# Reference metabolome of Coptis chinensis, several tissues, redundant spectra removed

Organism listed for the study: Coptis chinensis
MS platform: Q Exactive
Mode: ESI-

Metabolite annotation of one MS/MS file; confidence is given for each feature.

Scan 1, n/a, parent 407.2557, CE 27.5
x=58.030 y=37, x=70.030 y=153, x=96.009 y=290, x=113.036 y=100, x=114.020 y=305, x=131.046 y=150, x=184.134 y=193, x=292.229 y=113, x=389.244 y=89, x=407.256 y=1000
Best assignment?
C22H35N2O5-; most likely C22H36N2O5 as [M-H]-. No structure assigned. Likely class: Carboxylic acids and derivatives. Confidence 0.95.

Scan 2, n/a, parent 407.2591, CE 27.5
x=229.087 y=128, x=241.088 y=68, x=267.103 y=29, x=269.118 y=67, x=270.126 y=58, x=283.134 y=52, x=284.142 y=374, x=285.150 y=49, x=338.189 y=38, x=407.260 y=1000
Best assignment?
Best ion formula, uncertain: C27H35O3-. Confidence 0.88.

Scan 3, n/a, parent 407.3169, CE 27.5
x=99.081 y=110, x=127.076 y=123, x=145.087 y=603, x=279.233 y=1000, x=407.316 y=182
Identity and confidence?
C25H43O4-; most likely C25H44O4 as [M-H]-. No structure assigned. Likely class: Fatty Acyls. Confidence 0.87.
Possible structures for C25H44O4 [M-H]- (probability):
  5-[(9Z,12Z)-octadeca-9,12-dienoyl]oxyheptanoic acid, CCCCCC=CCC=CCCCCCCCC(=O)OC(CC)CCCC(=O)O (0.28)
  12-(cyclohexanecarbonyloxy)octadec-9-enoic acid, CCCCCCC(CC=CCCCCCCCC(=O)O)OC(=O)C1CCCCC1 (0.07)
  other (0.65)

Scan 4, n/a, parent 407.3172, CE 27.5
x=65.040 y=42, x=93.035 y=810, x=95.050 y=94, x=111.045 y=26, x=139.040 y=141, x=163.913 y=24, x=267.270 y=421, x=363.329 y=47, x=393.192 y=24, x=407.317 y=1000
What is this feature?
Best ion formula, uncertain: C25H43O4-. Confidence 0.86.

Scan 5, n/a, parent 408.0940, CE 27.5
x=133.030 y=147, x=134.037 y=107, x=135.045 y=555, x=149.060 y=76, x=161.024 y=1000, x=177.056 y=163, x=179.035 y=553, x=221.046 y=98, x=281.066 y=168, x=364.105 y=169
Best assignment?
Ion C18H18NO10-; neutral C18H19NO10, RDBE 10; structure open.

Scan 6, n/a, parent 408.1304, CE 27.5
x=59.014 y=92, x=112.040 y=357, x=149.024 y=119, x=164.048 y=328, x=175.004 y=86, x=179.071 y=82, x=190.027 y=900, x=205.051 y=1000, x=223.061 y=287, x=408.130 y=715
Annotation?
Formula C19H23NO9 ([M-H]-), rings plus double bonds: 9. No structure assigned.

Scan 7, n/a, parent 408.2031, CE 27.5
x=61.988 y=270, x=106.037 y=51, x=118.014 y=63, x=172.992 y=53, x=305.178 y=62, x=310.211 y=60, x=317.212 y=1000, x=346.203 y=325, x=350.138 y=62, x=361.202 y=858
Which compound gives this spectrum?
Level 4: C21H30NO7-.

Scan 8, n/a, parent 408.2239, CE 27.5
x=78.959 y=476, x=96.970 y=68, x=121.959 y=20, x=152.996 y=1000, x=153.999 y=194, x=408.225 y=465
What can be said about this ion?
No confident match or formula.

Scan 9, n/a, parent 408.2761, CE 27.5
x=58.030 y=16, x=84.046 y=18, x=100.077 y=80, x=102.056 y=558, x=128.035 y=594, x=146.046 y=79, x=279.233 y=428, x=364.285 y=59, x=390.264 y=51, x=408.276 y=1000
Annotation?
The ion is C23H38NO5-. Likely class: Carboxylic acids and derivatives. Confidence 1.00.

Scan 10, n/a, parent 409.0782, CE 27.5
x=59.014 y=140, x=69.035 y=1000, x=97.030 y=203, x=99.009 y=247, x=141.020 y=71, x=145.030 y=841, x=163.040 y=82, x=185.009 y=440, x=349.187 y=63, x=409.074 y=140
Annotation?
C18H17O11-; most likely C18H18O11 as [M-H]-. No structure assigned. Confidence 0.94.

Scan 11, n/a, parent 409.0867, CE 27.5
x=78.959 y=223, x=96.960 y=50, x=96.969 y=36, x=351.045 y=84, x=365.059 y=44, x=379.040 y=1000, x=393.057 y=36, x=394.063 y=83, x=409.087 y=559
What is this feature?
No annotation.

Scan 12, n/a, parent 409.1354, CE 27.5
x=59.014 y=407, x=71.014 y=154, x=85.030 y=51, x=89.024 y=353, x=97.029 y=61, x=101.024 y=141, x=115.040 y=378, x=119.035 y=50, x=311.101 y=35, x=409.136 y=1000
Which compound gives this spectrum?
The ion is C16H25O12-. Confidence 1.00.

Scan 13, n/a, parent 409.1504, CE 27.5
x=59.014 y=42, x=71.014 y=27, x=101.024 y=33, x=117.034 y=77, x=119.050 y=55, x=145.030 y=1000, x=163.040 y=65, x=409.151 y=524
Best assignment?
C20H25O9-; most likely C20H26O9 as [M-H]-. No structure assigned. Confidence 0.99.

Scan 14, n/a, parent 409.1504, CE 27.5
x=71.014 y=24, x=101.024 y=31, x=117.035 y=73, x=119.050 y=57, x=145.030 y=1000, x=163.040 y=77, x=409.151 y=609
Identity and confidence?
C20H25O9-; most likely C20H26O9 as [M-H]-. No structure assigned. Confidence 0.99.

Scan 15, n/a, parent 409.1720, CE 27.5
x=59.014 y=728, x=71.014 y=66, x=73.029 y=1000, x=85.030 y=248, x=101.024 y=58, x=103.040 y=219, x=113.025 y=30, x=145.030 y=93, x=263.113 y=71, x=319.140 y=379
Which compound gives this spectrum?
The ion is C17H29O11-. Confidence 0.94.

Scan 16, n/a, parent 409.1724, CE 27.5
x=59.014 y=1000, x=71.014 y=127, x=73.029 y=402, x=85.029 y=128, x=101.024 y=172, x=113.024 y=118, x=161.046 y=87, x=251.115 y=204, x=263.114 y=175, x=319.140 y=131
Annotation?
The ion is C17H29O11-. Confidence 0.94.

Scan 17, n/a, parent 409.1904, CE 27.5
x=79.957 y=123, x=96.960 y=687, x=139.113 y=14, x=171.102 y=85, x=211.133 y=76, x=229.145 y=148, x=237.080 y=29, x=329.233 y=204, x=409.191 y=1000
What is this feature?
C18H33O8S-; most likely C18H34O8S as [M-H]-. No structure assigned. Likely class: Fatty Acyls. Confidence 0.97.
Possible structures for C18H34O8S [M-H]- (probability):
  CCCCCC(O)C(C=CC(O)CCCCCCCC(=O)O)OS(=O)(=O)O (in silico) (0.09)
  CCCCCC(OS(=O)(=O)O)C(O)C=CC(O)CCCCCCCC(=O)O (in silico) (0.05)
  CCCCCC(O)C=CC(O)C(CCCCCCCC(=O)O)OS(=O)(=O)O (in silico) (0.05)
  other (0.81)

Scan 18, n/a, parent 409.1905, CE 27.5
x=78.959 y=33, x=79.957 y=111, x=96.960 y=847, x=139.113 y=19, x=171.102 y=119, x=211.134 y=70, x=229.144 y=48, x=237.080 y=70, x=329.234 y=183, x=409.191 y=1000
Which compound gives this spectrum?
C18H33O8S-; most likely C18H34O8S as [M-H]-. No structure assigned. Likely class: Fatty Acyls. Confidence 0.98.
Possible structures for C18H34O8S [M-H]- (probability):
  CCCCCC(O)C(C=CC(O)CCCCCCCC(=O)O)OS(=O)(=O)O (in silico) (0.09)
  CCCCCC(OS(=O)(=O)O)C(O)C=CC(O)CCCCCCCC(=O)O (in silico) (0.05)
  CCCCCC(O)C=CC(O)C(CCCCCCCC(=O)O)OS(=O)(=O)O (in silico) (0.05)
  other (0.81)

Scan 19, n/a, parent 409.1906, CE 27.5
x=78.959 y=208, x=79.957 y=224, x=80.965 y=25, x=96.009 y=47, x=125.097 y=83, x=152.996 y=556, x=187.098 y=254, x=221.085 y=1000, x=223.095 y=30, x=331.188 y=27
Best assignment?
Unassigned.

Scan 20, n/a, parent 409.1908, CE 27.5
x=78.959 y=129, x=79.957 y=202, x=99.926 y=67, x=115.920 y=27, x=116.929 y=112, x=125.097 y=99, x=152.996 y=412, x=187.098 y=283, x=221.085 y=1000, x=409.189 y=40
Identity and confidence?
Unknown.

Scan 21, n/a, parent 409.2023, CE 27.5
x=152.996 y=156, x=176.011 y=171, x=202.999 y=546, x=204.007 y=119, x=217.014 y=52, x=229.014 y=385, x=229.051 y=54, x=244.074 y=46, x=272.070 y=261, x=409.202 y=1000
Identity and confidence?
Formula C25H30O5 ([M-H]-), rings plus double bonds: 11. No structure assigned.

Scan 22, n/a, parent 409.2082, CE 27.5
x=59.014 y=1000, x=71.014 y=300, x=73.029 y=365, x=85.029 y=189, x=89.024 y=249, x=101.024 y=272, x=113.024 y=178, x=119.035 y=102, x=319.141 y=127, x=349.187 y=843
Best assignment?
The ion is C18H33O10-. Confidence 0.99.

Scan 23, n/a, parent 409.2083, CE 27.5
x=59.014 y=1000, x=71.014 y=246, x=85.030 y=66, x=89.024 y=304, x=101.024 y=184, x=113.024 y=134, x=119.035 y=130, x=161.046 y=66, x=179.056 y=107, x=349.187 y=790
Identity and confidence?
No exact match. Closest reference: 2-(hydroxymethyl)-6-[[(1R,4S)-2,2,4-trimethyl-3-oxabicyclo[2.2.2]octan-5-yl]oxy]oxane-3,4,5-triol, CC1(C)OC2(C)CCC1CC2OC1OC(CO)C(O)C(O)C1O ([M+CH3COO]- 391.1974), shifted by +18.0106 (+H2O). That gives C18H33O10-. Treat the relationship as a lead only.

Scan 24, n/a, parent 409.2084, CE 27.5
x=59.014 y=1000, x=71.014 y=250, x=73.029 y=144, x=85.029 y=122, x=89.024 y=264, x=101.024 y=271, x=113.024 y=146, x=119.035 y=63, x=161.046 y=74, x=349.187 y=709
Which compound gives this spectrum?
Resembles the [M+CH3COO]- spectrum of 2-(hydroxymethyl)-6-[[(1R,4S)-2,2,4-trimethyl-3-oxabicyclo[2.2.2]octan-5-yl]oxy]oxane-3,4,5-triol (CC1(C)OC2(C)CCC1CC2OC1OC(CO)C(O)C(O)C1O, m/z 391.1974); the precursor differs by +H2O. That gives C18H33O10-. The scaffold is a hypothesis.

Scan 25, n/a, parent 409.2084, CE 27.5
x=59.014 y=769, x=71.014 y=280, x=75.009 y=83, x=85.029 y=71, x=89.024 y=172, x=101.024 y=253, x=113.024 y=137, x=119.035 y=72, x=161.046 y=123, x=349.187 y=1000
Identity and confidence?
The ion is C18H33O10-. Confidence 0.99.

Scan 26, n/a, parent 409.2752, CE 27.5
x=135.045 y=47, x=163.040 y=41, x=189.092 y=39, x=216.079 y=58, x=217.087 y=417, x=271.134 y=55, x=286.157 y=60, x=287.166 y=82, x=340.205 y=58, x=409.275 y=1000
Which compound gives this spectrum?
C27H37O3-; most likely C27H38O3 as [M-H]-. No structure assigned. Likely class: Prenol lipids. Confidence 0.98.
Possible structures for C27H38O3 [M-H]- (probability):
  CC(C)=CCCC(C)=CCc1cc(C=O)c(O)c(CC=C(C)CCC=C(C)C)c1O (0.15)
  CC(C)=CCCC(C)=CCCC(C)=CCc1cc(O)c(CC=C(C)C)c(C=O)c1O (in silico) (0.03)
  other (0.82)

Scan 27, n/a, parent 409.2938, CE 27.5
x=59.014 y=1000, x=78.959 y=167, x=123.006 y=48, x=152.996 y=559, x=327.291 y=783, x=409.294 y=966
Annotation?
Unassigned.

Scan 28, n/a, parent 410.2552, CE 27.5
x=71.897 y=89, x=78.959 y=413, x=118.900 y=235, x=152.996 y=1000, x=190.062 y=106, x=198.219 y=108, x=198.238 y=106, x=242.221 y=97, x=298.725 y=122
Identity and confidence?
Unassigned.

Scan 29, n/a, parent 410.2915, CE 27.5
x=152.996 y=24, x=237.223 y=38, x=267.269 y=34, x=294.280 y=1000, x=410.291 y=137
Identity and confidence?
C23H40NO5-; most likely C23H41NO5 as [M-H]-. No structure assigned. Likely class: Carboxylic acids and derivatives. Confidence 0.83.

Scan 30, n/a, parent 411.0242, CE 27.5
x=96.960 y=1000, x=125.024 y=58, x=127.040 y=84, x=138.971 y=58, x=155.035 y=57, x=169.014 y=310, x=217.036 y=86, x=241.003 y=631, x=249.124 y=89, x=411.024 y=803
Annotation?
The ion is C13H15O13S-. Confidence 1.00.

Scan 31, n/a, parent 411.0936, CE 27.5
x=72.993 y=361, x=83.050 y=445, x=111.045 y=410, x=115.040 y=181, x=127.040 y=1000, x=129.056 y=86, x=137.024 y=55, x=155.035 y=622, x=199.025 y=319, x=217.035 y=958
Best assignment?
C18H19O11-; most likely C18H20O11 as [M-H]-. No structure assigned. Confidence 0.99.

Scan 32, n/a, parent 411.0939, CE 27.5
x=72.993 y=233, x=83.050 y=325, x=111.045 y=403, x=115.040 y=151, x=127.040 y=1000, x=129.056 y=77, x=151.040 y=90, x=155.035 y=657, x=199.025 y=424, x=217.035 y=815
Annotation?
C18H19O11-; most likely C18H20O11 as [M-H]-. No structure assigned. Confidence 0.99.

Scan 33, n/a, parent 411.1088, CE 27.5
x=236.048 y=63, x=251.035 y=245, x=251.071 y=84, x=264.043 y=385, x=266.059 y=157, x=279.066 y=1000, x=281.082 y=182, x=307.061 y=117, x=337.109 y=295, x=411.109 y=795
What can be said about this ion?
C22H19O8-; most likely C22H20O8 as [M-H]-. No structure assigned. Confidence 0.72.

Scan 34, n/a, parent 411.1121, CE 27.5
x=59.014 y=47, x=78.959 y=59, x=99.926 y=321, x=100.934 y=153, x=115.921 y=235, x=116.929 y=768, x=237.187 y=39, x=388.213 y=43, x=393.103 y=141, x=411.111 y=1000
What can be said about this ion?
Unknown.

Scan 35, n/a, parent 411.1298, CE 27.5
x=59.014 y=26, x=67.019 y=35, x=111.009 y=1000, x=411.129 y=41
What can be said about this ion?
C19H23O10- fits the precursor and fragments; [M-H]- of C19H24O10. Structure not assigned.

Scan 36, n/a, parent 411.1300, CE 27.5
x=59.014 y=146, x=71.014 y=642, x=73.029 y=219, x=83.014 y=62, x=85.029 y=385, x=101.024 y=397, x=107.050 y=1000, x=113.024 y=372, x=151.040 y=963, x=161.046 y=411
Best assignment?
The ion is C19H23O10-. Confidence 0.99.

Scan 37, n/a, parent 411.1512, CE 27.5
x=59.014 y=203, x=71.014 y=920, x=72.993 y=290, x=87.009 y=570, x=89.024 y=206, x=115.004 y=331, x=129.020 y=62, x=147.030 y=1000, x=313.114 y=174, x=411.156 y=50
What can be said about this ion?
Level 4: C16H27O12-.

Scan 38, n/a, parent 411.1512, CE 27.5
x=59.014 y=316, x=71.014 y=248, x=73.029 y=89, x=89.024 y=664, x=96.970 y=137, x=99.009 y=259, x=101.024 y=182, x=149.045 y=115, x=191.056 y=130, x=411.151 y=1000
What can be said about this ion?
C16H27O12-; most likely C16H28O12 as [M-H]-. No structure assigned. Likely class: Fatty Acyls. Confidence 0.91.
